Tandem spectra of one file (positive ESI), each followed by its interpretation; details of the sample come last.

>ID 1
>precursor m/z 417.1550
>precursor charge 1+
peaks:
107.0492	84 (C7H7O+)
131.0491	63 (C9H7O+)
137.0598	36
145.0648	40 (C10H9O+)
163.0754	51 (C10H11O2+)
167.0703	999 (C9H11O3+)
168.0737	103
173.0598	183 (C11H9O2+)
177.0546	47 (C10H9O3+)
181.0495	683 (C9H9O4+)
182.0528	70
191.0702	302 (C11H11O3+)
192.0736	34
205.0855	44 (C12H13O3+)
233.0806	96 (C13H13O4+)
235.0965	47 (C13H15O4+)
387.1445	75 (C21H23O7+ (loss of CH2O))
417.1556	167 (precursor)
$$$$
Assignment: The ion is C22H25O8+. Likely class: Furanoid lignans. Elutes at 2.9 min.

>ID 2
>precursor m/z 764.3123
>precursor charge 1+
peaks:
131.0491	145 (C9H7O+)
137.0596	318
147.0440	43 (C9H7O2+)
151.0390	590 (C8H7O3+)
152.0422	40
153.0547	51 (C8H9O3+)
161.0598	36
163.0753	104 (C10H11O2+)
165.0547	44 (C9H9O3+)
167.0702	110 (C9H11O3+)
175.0753	78 (C11H11O2+)
179.0702	76 (C10H11O3+)
181.0494	172 (C9H9O4+)
187.0753	39
191.0701	999 (C11H11O3+)
192.0735	92
203.0701	54 (C12H11O3+)
205.0857	56 (C12H13O3+)
209.0809	41 (C11H13O4+)
233.0805	46 (C13H13O4+)
235.0965	45 (C13H15O4+)
263.0911	149 (C14H15O5+)
327.1222	33
339.1221	37
355.1175	87 (C20H19O6+)
369.1332	41 (C21H21O6+)
387.1438	258 (C21H23O7+)
388.1470	62
$$$$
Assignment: C37H50NO16+; most likely C37H46O16 as [M+NH4]+. No structure assigned. Likely class: Lignan glycosides. Elutes at 2.9 min.

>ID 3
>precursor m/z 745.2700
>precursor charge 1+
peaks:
110.0362	49
111.0440	119 (C6H7O2+)
121.0284	128 (C7H5O2+)
121.0650	57
125.0599	84 (C7H9O2+)
131.0491	168 (C9H7O+)
137.0597	212
147.0442	64 (C9H7O2+)
151.0392	79 (C8H7O3+)
151.0752	61 (C9H11O2+)
153.0547	956 (C8H9O3+)
154.0581	82
161.0599	79 (C10H9O2+)
163.0754	109 (C10H11O2+)
165.0546	202 (C9H9O3+)
167.0703	142 (C9H11O3+)
175.0754	56 (C11H11O2+)
177.0547	81 (C10H9O3+)
179.0705	54 (C10H11O3+)
245.0808	175 (C14H13O4+)
249.0909	49 (C17H13O2+)
252.0781	61
267.1013	115 (C17H15O3+)
277.0862	62 (C18H13O3+)
295.0958	153 (C18H15O4+)
296.1002	50
323.0909	993 (C19H15O5+)
324.0948	193
325.1073	55 (C19H17O5+)
327.1210	67 (C19H19O5+)
335.0903	53 (C20H15O5+)
337.1059	102 (C20H17O5+)
355.1177	999 (C20H19O6+)
356.1212	170
367.1176	116 (C21H19O6+)
385.1279	77 (C21H21O7+)
$$$$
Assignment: The ion is C37H45O16+. Elutes at 3.0 min.

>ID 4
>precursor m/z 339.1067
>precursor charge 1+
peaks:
121.0647	119
145.0284	207 (C9H5O2+)
177.0546	999 (C10H9O3+)
178.0579	114
339.1092	36 (precursor)
$$$$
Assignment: The ion is C16H19O8+. Likely class: Cinnamic acids and derivatives. Elutes at 3.0 min.

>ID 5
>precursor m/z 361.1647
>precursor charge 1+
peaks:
91.0542	69 (C7H7+)
93.0698	111 (C7H9+)
105.0698	77 (C8H9+)
107.0490	178 (C7H7O+)
121.0647	295
129.0697	121 (C10H9+)
131.0854	84 (C10H11+)
137.0596	170
151.0753	195 (C9H11O2+)
153.0546	216 (C8H9O3+)
157.0648	173 (C11H9O+)
161.0596	205 (C10H9O2+)
161.0960	83 (C11H13O+)
163.0753	225 (C10H11O2+)
165.0548	93 (C9H9O3+)
165.0909	106 (C10H13O2+)
166.0624	73
167.0702	590 (C9H11O3+)
174.0675	89
175.0752	81 (C11H11O2+)
177.0908	86 (C11H13O2+)
181.0858	999 (C10H13O3+)
182.0890	116
189.0908	729 (C12H13O2+)
190.0941	93
207.1010	91 (C12H15O3+)
222.0768	97
225.0909	141 (C15H13O2+)
253.0856	114
257.1167	168 (C16H17O3+)
283.0956	105 (C17H15O4+ (loss of C3H10O2))
283.1319	93 (C18H19O3+ (loss of C2H6O3))
285.1114	286 (C17H17O4+ (loss of C3H8O2))
315.1217	133 (C18H19O5+ (loss of C2H6O))
317.1379	139 (C18H21O5+ (loss of C2H4O))
361.1618	69 (precursor)
$$$$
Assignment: The ion is C20H25O6+. Elutes at 3.0 min.

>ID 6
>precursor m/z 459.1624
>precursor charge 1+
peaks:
189.0522	38
219.0630	93 (C10H12NaO4+)
234.0862	999 (C11H15NaO4+•)
235.0908	162
367.1166	40
459.1621	365 (precursor)
$$$$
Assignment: C22H28NaO9+; most likely C22H28O9 as [M+Na]+. No structure assigned. Elutes at 3.0 min.
Candidates for C22H28O9 [M+Na]+, with the chance of each: COc1cc(C(=O)C(CO)Oc2c(OC)cc(CCCO)cc2OC)cc(OC)c1O (in silico), p=17%; not listed, p=83%

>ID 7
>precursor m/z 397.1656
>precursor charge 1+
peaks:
85.0287	57 (C4H5O2+)
121.0647	436
137.0597	999
138.0629	92
147.0436	55 (C9H7O2+)
149.0598	70 (C9H9O2+)
151.0387	63 (C8H7O3+)
151.0752	166 (C9H11O2+)
161.0599	138 (C10H9O2+)
165.0546	349 (C9H9O3+)
175.0754	67 (C11H11O2+)
187.0750	92 (C12H11O2+)
191.0699	78 (C11H11O3+)
197.0960	74 (C14H13O+)
198.0674	76
199.0746	91 (C13H11O2+)
201.0910	71 (C13H13O2+)
213.0910	214 (C14H13O2+)
214.0944	53
215.1065	99 (C14H15O2+)
225.0916	126 (C15H13O2+)
243.1017	241 (C15H15O3+)
255.1004	61 (C16H15O3+)
273.1119	683 (C16H17O4+)
274.1166	118
291.1002	75 (C19H15O3+)
307.0956	109 (C19H15O4+ (loss of C4H10O2))
308.1029	64
321.1132	56 (C20H17O4+ (loss of C3H8O2))
335.1274	87 (C21H19O4+ (loss of C2H6O2))
339.1230	51 (C20H19O5+ (loss of C3H6O))
351.1227	114 (C21H19O5+ (loss of C2H6O))
354.1456	218 (C21H22O5+•)
355.1504	67
379.1525	148 (C23H23O5+ (loss of H2O))
397.1663	608 (precursor)
$$$$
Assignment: The ion is C23H25O6+. Elutes at 3.0 min.

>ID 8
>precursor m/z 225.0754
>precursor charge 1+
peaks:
95.0491	560 (C6H7O+)
96.0524	42
123.0440	226 (C7H7O2+)
151.0389	815 (C8H7O3+ (loss of C3H6O2))
152.0422	86
165.0546	999 (C9H9O3+ (loss of C2H4O2))
166.0579	107
183.0651	40
193.0494	31
194.0594	37
$$$$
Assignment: The ion is C11H13O5+. Elutes at 3.0 min.
Candidates for C11H14O6 [M+H-H2O]+, with the chance of each: Elenolic acid, COC(=O)C1=COC(C)C(C=O)C1CC(=O)O, p=15%; not listed, p=85%

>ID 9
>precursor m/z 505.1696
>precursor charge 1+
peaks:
137.0596	34
145.0283	304 (C9H5O2+)
177.0545	999 (C10H9O3+)
178.0579	100
181.0493	65 (C9H9O4+)
219.0652	195 (C12H11O4+)
251.0911	295 (C13H15O5+)
252.0945	40
$$$$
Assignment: The ion is C25H29O11+. Elutes at 3.0 min.

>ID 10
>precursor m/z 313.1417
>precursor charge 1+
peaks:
91.0542	96 (C7H7+)
95.0491	41
119.0491	125 (C8H7O+)
121.0649	33
129.0698	78 (C10H9+)
137.0596	410
138.0631	45
151.0401	35
151.0753	999 (C9H11O2+)
152.0786	99
157.0648	113 (C11H9O+)
163.0756	31
174.0676	46
175.0751	46 (C11H11O2+)
189.0909	601 (C12H13O2+)
190.0943	78
221.0960	58
225.0911	127 (C15H13O2+ (loss of C4H8O2))
249.0905	68
253.1219	99
271.0963	42
281.1130	53
313.1427	245 (precursor)
$$$$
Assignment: Level 3: related to the [M+H-H2O]+ ion of 1-(4-hydroxy-3-methoxyphenyl)-6-methoxy-2,3-dimethyl-3,4-dihydro-1H-naphthalene-2,7-diol, COc1cc(C2c3cc(O)c(OC)cc3CC(C)C2(C)O)ccc1O, with -CH2 (-14.0157 Da). That gives C19H21O4+. The formula is firmer than the structure. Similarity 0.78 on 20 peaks. Elutes at 3.0 min.

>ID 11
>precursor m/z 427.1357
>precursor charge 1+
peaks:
121.0647	149
137.0600	27
140.0679	12
147.0440	11
151.0390	12 (C8H7O3+)
151.0753	11
165.0540	11
167.0696	21 (C9H11O3+)
177.0542	11
201.0530	10
211.0961	14 (C11H15O4+)
218.0787	12
219.0632	11
230.0550	285 (C11H11NaO4+•)
231.0601	47
232.0705	45 (C11H13NaO4+•)
427.1363	999 (precursor)
$$$$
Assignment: C21H24NaO8+; most likely C21H24O8 as [M+Na]+. No structure assigned. Elutes at 3.0 min.
Candidates for C21H24O8 [M+Na]+, with the chance of each: armaosigenin, COc1cc(C(O)C(CO)Oc2c(OC)cc(C=CC=O)cc2OC)ccc1O, p=10%; not listed, p=90%

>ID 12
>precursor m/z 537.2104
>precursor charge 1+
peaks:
131.0491	69 (C9H7O+)
137.0596	999
138.0630	75
147.0440	61 (C9H7O2+)
151.0390	111 (C8H7O3+)
151.0753	85 (C9H11O2+)
161.0597	87 (C10H9O2+)
163.0756	53 (C10H11O2+)
165.0546	96 (C9H9O3+)
175.0752	75 (C11H11O2+)
187.0752	71 (C12H11O2+)
189.0907	34
217.0855	37
297.1111	39
309.1114	55 (C19H17O4+)
315.0976	30
321.1127	44 (C20H17O4+)
335.1265	42 (C21H19O4+)
347.1279	158 (C22H19O4+)
348.1319	33
365.1390	38
483.1791	31
501.1899	31
$$$$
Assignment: C30H33O9+; most likely C30H32O9 as [M+H]+. No structure assigned. Likely class: 2-arylbenzofuran flavonoids. Elutes at 3.0 min.

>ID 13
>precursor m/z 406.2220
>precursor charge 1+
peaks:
55.0184	32
95.0491	37
107.0492	47 (C7H7O+)
119.0489	35
121.0283	191 (C7H5O2+)
121.0647	49
123.0439	47 (C7H7O2+)
131.0489	35
137.0596	156
147.0440	76 (C9H7O2+)
149.0598	45 (C9H9O2+)
151.0390	999 (C8H7O3+)
151.0742	40
152.0423	128
155.0702	38
161.0597	67 (C10H9O2+)
163.0751	39
165.0545	34
167.0703	217 (C9H11O3+)
168.0739	32
175.0750	44 (C11H11O2+)
177.0547	68 (C10H9O3+)
177.0910	68 (C11H13O2+)
179.0702	148 (C10H11O3+)
181.0495	202 (C9H9O4+)
181.0858	58 (C10H13O3+)
183.0656	48 (C9H11O4+)
191.0700	39
192.0777	36
193.0852	33
203.0699	61 (C12H11O3+)
207.0650	37
209.0806	62 (C11H13O4+)
211.0950	45
225.0921	91
233.0805	47 (C13H13O4+)
$$$$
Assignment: C22H32NO6+; most likely C22H28O6 as [M+NH4]+. No structure assigned. Elutes at 3.1 min.

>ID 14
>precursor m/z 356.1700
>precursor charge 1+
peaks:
107.0855	92 (C8H11+)
109.1012	44 (C8H13+)
121.0648	38
125.0962	31
135.0804	107 (C9H11O+)
137.0597	114
151.0389	54 (C8H7O3+)
153.0910	999 (C9H13O2+)
154.0943	90
161.0595	66 (C10H9O2+)
167.0705	45 (C9H11O3+)
175.0753	39
177.0547	61 (C10H9O3+)
191.0697	30
203.0702	49
247.1329	48 (C15H19O3+)
275.1276	61 (C16H19O4+ (loss of CH7NO3))
293.1377	711 (C16H21O5+ (loss of CH5NO2))
294.1410	136
295.0955	34
297.1114	31
307.0958	36
321.1331	32
323.0906	39
325.1057	33
327.1229	34
339.1452	189 (C17H23O7+ (loss of NH3))
340.1476	41
$$$$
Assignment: C17H26NO7+; most likely C17H22O7 as [M+NH4]+. No structure assigned. Elutes at 3.1 min.

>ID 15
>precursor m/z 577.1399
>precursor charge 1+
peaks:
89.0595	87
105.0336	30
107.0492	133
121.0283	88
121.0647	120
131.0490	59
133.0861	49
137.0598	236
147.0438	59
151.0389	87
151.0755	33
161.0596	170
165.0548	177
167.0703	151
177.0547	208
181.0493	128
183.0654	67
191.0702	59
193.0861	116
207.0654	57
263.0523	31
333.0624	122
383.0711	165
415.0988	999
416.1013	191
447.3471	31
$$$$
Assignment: Unassigned. Elutes at 3.1 min.

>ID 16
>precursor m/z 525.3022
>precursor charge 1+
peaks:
105.0334	44 (C7H5O+)
121.0647	56
137.0596	45
147.0439	15
151.0393	14
151.0752	18 (C9H11O2+)
165.0545	14
181.0494	13
201.0369	61 (C6H10NaO6+)
203.0525	87 (C6H12NaO6+)
267.0853	29
345.2399	196 (C20H34NaO3+)
346.2435	49
347.2556	416 (C20H36NaO3+)
348.2591	85
525.3030	999 (precursor)
$$$$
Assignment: C26H46NaO9+; most likely C26H46O9 as [M+Na]+. No structure assigned. Elutes at 3.1 min.

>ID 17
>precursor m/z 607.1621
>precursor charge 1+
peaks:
151.0389	83 (C8H7O3+)
173.0208	108 (C8H6NaO3+)
175.0395	32
207.0651	97 (C11H11O4+)
413.0840	192 (C19H18NaO9+)
414.0875	35
445.1103	999 (C20H22NaO10+)
446.1139	204
607.1631	389 (precursor)
$$$$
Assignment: C26H32NaO15+; most likely C26H32O15 as [M+Na]+. No structure assigned. Elutes at 3.1 min.
Candidates for C26H32O15 [M+Na]+, with the chance of each: COC(=O)C1=COC(OC2OC(CO)C(O)C(O)C2O)C2C(CO)C(O)C(OC(=O)C=Cc3ccc(O)c(O)c3)C12, p=6%; COC(=O)C1=COC(OC2OC(OC)C(O)C(O)C2O)C2C(CO)C(O)C(OC(=O)C=Cc3ccc(O)c(O)c3)C12, p=5%; not listed, p=89%

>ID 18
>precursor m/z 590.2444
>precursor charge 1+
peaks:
91.0542	53 (C7H7+)
93.0698	398 (C7H9+)
111.0440	47 (C6H7O2+)
121.0647	787
122.0680	61
139.0752	999 (C8H11O2+)
140.0785	77
149.0233	46 (C8H5O3+)
181.0494	103 (C9H9O4+)
205.0494	60 (C11H9O4+)
223.0599	73 (C11H11O5+)
$$$$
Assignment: C26H40NO14+; most likely C26H36O14 as [M+NH4]+. No structure assigned. Elutes at 3.1 min.

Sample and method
Organism or sample type: Mus musculus
Mass spectrometer: Q Exactive
Preparation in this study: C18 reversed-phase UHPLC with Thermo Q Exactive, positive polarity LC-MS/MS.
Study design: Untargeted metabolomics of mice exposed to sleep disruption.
Treatment: sleep disruption (group not specified)
Method: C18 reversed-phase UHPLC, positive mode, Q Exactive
Strain: C57BL/6N
Project: ONR MouseStudy
